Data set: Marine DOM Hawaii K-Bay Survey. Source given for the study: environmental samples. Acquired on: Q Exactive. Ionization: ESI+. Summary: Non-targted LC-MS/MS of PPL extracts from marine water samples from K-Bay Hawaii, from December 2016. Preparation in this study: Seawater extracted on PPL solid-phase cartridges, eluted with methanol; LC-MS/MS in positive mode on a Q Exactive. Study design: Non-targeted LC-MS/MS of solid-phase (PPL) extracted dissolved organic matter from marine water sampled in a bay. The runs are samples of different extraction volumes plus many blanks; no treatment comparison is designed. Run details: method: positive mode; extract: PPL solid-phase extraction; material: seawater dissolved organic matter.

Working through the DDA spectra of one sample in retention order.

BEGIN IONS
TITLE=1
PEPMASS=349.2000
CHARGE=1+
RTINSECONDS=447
83.049 5 C5H7O+
95.049 6 C6H7O+
97.065 5 C6H9O+
107.086 6 C8H11+
109.065 8 C7H9O+
119.086 7 C9H11+
123.081 7 C8H11O+
135.080 8 C9H11O+
135.118 5 C10H15+
147.117 7 C11H15+
151.075 8 C9H11O2+ (loss of C11H18O3)
159.118 5 C12H15+ (loss of C8H14O5)
169.102 6 C13H13+ (loss of C7H16O5)
185.132 6 C14H17+ (loss of C6H12O5)
203.106 5 C13H15O2+ (loss of C7H14O3)
211.149 6 C16H19+ (loss of C4H10O5)
213.091 5
229.123 10 C15H17O2+ (loss of C5H12O3)
229.159 5 C16H21O+ (loss of C4H8O4)
257.152 7 C17H21O2+ (loss of C3H8O3)
271.169 6 C18H23O2+ (loss of C2H6O3)
285.149 15 C18H21O3+ (loss of C2H8O2)
285.183 7
287.130 5
287.163 8 C18H23O3+ (loss of C2H6O2)
289.141 8 C17H21O4+ (loss of C3H8O)
295.131 5
303.195 5 C19H27O3+ (loss of CH2O2)
305.174 7 C18H25O4+ (loss of C2H4O)
315.159 6 C19H23O4+ (loss of CH6O)
331.152 7
331.189 20 C20H27O4+ (loss of H2O)
332.154 5
332.190 9
333.169 7 C19H25O5+ (loss of CH4)
349.199 100 C20H29O5+ (precursor)
END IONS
Ion C20H29O5+, likely [M+H]+ of C20H28O5; structure open. (p = 0.84)

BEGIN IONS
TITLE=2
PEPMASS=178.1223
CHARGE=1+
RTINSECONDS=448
91.054 15 C7H7+ (loss of C4H9NO)
119.049 48 C8H7O+ (loss of C3H9N)
120.053 5
121.065 6 C8H9O+ (loss of C3H7N)
178.123 100 C11H16NO+ (precursor)
END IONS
Composition C11H16NO+; not identified further. (p = 1.00)

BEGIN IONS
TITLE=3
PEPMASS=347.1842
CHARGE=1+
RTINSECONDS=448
80.948 9
81.070 7 C6H9+
83.049 7 C5H7O+
95.049 5 C6H7O+
95.085 8 C7H11+
105.070 6 C8H9+
107.086 18 C8H11+
109.101 9 C8H13+
111.081 6 C7H11O+
119.086 8 C9H11+
121.102 15 C9H13+
133.101 8 C10H13+
135.117 5 C10H15+
147.080 6 C10H11O+
155.107 7 C9H15O2+ (loss of C11H12O3)
157.101 7 C12H13+ (loss of C8H14O5)
159.117 6 C12H15+ (loss of C8H12O5)
161.097 7 C11H13O+ (loss of C9H14O4)
163.113 6 C11H15O+ (loss of C9H12O4)
171.117 9 C13H15+ (loss of C7H12O5)
173.096 7 C12H13O+ (loss of C8H14O4)
173.118 9 C9H17O3+ (loss of C11H10O2)
185.132 6 C14H17+ (loss of C6H10O5)
213.128 5 C15H17O+ (loss of C5H10O4)
226.023 5
241.158 8 C17H21O+ (loss of C3H6O4)
255.174 7 C18H23O+ (loss of C2H4O4)
273.186 7 C18H25O2+ (loss of C2H2O3)
283.169 11 C19H23O2+ (loss of CH2O2 + H2O)
301.180 9 C19H25O3+ (loss of CH2O2)
329.139 7
329.174 26 C20H25O4+ (loss of H2O)
329.209 7
330.173 7
330.209 7
347.184 100 C20H27O5+ (precursor)
END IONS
Composition C20H27O5+; not identified further. (p = 0.98)

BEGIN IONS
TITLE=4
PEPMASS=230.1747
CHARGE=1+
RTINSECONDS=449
81.070 6 C6H9+ (loss of C6H15NO3)
93.070 6 C7H9+ (loss of C5H15NO3)
95.086 5 C7H11+ (loss of C5H13NO3)
97.065 8 C6H9O+ (loss of C6H15NO2)
104.062 6
107.085 7 C8H11+ (loss of C4H13NO3)
121.101 5 C9H13+ (loss of C3H11NO3)
135.117 34 C10H15+ (loss of C2H9NO3)
152.144 15 C10H18N+ (loss of C2H6O3)
153.128 23 C10H17O+ (loss of C2H7NO2)
163.112 6 C11H15O+ (loss of CH9NO2)
170.154 6 C10H20NO+ (loss of C2H4O2)
180.139 6 C11H18NO+ (loss of CH6O2)
198.149 100 C11H20NO2+ (loss of CH4O)
199.151 15
END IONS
Ion C12H24NO3+, likely [M+H]+ of C12H23NO3; structure open. (p = 0.98)

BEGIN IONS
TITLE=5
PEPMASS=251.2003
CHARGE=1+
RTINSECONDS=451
79.054 15 C6H7+ (loss of C10H20O2)
81.070 84 C6H9+ (loss of C10H18O2)
83.086 40 C6H11+ (loss of C10H16O2)
93.070 69 C7H9+ (loss of C9H18O2)
95.049 14 C6H7O+ (loss of C10H20O)
95.086 74 C7H11+ (loss of C9H16O2)
104.107 20
105.070 41 C8H9+ (loss of C8H18O2)
107.085 80 C8H11+ (loss of C8H16O2)
109.065 17 C7H9O+ (loss of C9H18O)
109.101 72 C8H13+ (loss of C8H14O2)
119.086 22 C9H11+ (loss of C7H16O2)
121.101 70 C9H13+ (loss of C7H14O2)
123.117 22 C9H15+ (loss of C7H12O2)
125.107 76
131.085 16 C10H11+ (loss of C6H16O2)
133.101 19 C10H13+ (loss of C6H14O2)
135.117 76 C10H15+ (loss of C6H12O2)
145.101 40
147.117 18 C11H15+ (loss of C5H12O2)
149.096 45 C10H13O+ (loss of C6H14O)
149.133 19 C11H17+ (loss of C5H10O2)
159.117 40
163.111 19 C11H15O+ (loss of C5H12O)
173.096 17
175.148 20 C13H19+ (loss of C3H8O2)
177.128 17 C12H17O+ (loss of C4H10O)
177.164 75 C13H21+ (loss of C3H6O2)
187.113 15
191.106 23
191.142 15 C13H19O+ (loss of C3H8O)
205.123 16
215.178 19 C16H23+ (loss of 2 H2O)
233.154 38
233.191 42 C16H25O+ (loss of H2O)
251.200 100 C16H27O2+ (precursor)
END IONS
Composition C16H27O2+; not identified further. (p = 1.00).
Chance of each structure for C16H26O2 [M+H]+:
- Sclareolide, CC1(C)CCCC2(C)C1CCC1(C)OC(=O)CC12, p=27%
- other, p=73%

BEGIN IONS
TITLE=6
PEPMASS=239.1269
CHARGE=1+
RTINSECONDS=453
105.034 100 C7H5O+ (loss of C6H14O3)
106.037 8
117.091 7 C6H13O2+ (loss of C7H6O2)
163.075 77 C10H11O2+ (loss of C3H8O2)
164.079 14
198.001 7
239.127 10 C13H19O4+ (precursor)
END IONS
Ion C13H19O4+, likely [M+H]+ of C13H18O4; structure open. Class: Benzene and substituted derivatives. (p = 0.94)

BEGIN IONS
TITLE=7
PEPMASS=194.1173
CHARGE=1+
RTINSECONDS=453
107.049 4 C7H7O+ (loss of C4H9NO)
135.044 54 C8H7O2+ (loss of C3H9N)
136.047 6
194.117 100 C11H16NO2+ (precursor)
END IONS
Composition C11H16NO2+; not identified further. (p = 0.99)

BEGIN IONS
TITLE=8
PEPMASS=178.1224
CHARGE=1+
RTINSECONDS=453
91.054 14 C7H7+ (loss of C4H9NO)
119.049 45 C8H7O+ (loss of C3H9N)
120.052 5
133.101 2 C10H13+ (loss of CH3NO)
178.123 100 C11H16NO+ (precursor)
END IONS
Composition C11H16NO+; not identified further. (p = 1.00)
